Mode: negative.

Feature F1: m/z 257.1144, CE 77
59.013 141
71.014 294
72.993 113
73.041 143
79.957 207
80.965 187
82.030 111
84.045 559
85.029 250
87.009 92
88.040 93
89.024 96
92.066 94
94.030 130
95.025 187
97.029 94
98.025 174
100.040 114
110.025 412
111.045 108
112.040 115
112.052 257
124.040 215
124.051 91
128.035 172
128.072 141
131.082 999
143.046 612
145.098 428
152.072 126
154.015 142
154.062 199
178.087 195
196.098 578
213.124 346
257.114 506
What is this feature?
Ion formula probably C11H17N2O5-. Elutes at 794 s.
Peak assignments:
59.013 C2H3O2- (loss of C9H14N2O3)
71.014 C3H3O2- (loss of C8H14N2O3)
72.993 C2HO3- (loss of C9H16N2O2)
73.041 C2H5N2O- (loss of C9H12O4)
82.030 C4H4NO- (loss of C7H13NO4)
84.045 C4H6NO- (loss of C7H11NO4)
85.029 C4H5O2- (loss of C7H12N2O3)
87.009 C3H3O3- (loss of C8H14N2O2)
88.040 C3H6NO2- (loss of C8H11NO3)
89.024 C3H5O3- (loss of C8H12N2O2)
94.030 C5H4NO- (loss of C6H13NO4)
95.025 C4H3N2O- (loss of C7H14O4)
97.029 C5H5O2- (loss of C6H12N2O3)
98.025 C4H4NO2- (loss of C7H13NO3)
100.040 C4H6NO2- (loss of C7H11NO3)
110.025 C5H4NO2- (loss of C6H13NO3)
111.045 C6H7O2- (loss of C5H10N2O3)
112.040 C5H6NO2- (loss of C6H11NO3)
124.040 C6H6NO2- (loss of C5H11NO3)
128.035 C5H6NO3- (loss of C6H11NO2)
128.072 C6H10NO2- (loss of C5H7NO3)
131.082 C5H11N2O2- (loss of C6H6O3)
143.046 C5H7N2O3- (loss of C6H10O2)
145.098 C6H13N2O2- (loss of C5H4O3)
152.072 C8H10NO2- (loss of C3H7NO3)
154.015 C6H4NO4- (loss of C5H13NO)
178.087 C10H12NO2- (loss of CH5NO3)
196.098 C10H14NO3- (loss of CH3NO2)
213.124 C10H17N2O3- (loss of CO2)
257.114 C11H17N2O5- precursor

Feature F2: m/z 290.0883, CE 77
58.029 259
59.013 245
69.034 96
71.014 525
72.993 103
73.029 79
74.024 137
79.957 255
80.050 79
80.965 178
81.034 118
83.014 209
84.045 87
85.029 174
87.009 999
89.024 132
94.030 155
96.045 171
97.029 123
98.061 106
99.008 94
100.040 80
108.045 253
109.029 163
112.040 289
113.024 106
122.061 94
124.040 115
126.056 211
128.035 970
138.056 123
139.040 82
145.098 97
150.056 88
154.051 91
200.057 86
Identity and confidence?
The ion is C11H16NO8-. Elutes at 794 s.
Peak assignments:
58.029 C2H4NO-
59.013 C2H3O2-
69.034 C4H5O-
71.014 C3H3O2-
72.993 C2HO3-
73.029 C3H5O2-
74.024 C2H4NO2-
80.050 C5H6N-
81.034 C5H5O-
83.014 C4H3O2-
84.045 C4H6NO-
85.029 C4H5O2-
87.009 C3H3O3-
89.024 C3H5O3-
94.030 C5H4NO- (loss of C6H12O7)
96.045 C5H6NO- (loss of C6H10O7)
97.029 C5H5O2- (loss of C6H11NO6)
98.061 C5H8NO- (loss of C6H8O7)
99.008 C4H3O3- (loss of C7H13NO5)
100.040 C4H6NO2- (loss of C7H10O6)
108.045 C6H6NO- (loss of C5H10O7)
109.029 C6H5O2- (loss of C5H11NO6)
112.040 C5H6NO2- (loss of C6H10O6)
113.024 C5H5O3- (loss of C6H11NO5)
122.061 C7H8NO- (loss of C4H8O7)
124.040 C6H6NO2- (loss of C5H10O6)
126.056 C6H8NO2- (loss of C5H8O6)
128.035 C5H6NO3- (loss of C6H10O5)
138.056 C7H8NO2- (loss of C4H8O6)
139.040 C7H7O3- (loss of C4H9NO5)
150.056 C8H8NO2- (loss of C3H8O6)
154.051 C7H8NO3- (loss of C4H8O5)
200.057 C8H10NO5- (loss of C3H6O3)

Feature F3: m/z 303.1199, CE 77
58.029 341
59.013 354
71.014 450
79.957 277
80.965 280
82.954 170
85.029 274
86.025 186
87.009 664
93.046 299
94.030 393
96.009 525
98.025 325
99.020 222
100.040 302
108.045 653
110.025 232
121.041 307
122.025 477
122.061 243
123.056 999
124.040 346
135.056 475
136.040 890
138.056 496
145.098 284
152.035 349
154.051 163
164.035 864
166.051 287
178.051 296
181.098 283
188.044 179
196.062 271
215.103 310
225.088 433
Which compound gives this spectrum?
Ion formula probably C12H19N2O7-. This ion alone may not settle the call. Elutes at 794 s.
Peak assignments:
58.029 C2H4NO-
59.013 C2H3O2-
71.014 C3H3O2-
85.029 C4H5O2-
86.025 C3H4NO2-
87.009 C3H3O3-
93.046 C5H5N2-
94.030 C5H4NO-
96.009 C4H2NO2-
98.025 C4H4NO2-
99.020 C3H3N2O2-
100.040 C4H6NO2-
108.045 C6H6NO- (loss of C6H13NO6)
110.025 C5H4NO2- (loss of C7H15NO5)
121.041 C6H5N2O- (loss of C6H14O6)
122.025 C6H4NO2- (loss of C6H15NO5)
122.061 C7H8NO- (loss of C5H11NO6)
123.056 C6H7N2O- (loss of C6H12O6)
124.040 C6H6NO2- (loss of C6H13NO5)
135.056 C7H7N2O- (loss of C5H12O6)
136.040 C7H6NO2- (loss of C5H13NO5)
138.056 C7H8NO2- (loss of C5H11NO5)
145.098 C6H13N2O2- (loss of C6H6O5)
152.035 C7H6NO3- (loss of C5H13NO4)
154.051 C7H8NO3- (loss of C5H11NO4)
164.035 C8H6NO3- (loss of C4H13NO4)
166.051 C8H8NO3- (loss of C4H11NO4)
178.051 C9H8NO3- (loss of C3H11NO4)
181.098 C9H13N2O2- (loss of C3H6O5)
188.044 C6H8N2O5-•
196.062 C9H10NO4- (loss of C3H9NO3)
215.103 C9H15N2O4- (loss of C3H4O3)
225.088 C10H13N2O4- (loss of C2H6O3)

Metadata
Organism listed for the study: Mus musculus
Mass spectrometer: Thermo Q Exactive Orbitrap
Preparation in this study: Stool homogenized in 50% acetonitrile, extracted with cold methanol containing labelled internal standards; 10 uL injected on HILIC (ZIC-pHILIC) LC-MS, Q Exactive Orbitrap, full scan with polarity switching, 85-1275 m/z; IDEOM processing.
Study design: Germ-free NOD mice were colonized with stool microbiota from human trial participants who did or did not respond to short-chain fatty acid biotherapy. Stool metabolomes of the pups were compared between mice receiving responder and non-responder microbiota.
Run details: material: Feces; chromatography: HILIC; Merck SeQuant ZIC-pHILIC (150 x 2.1mm,5um)
Project: Human to mouse microbiota transfer model demonstrates disease-modifying effects of the short-chain fatty acid biotherapy modified microbiota
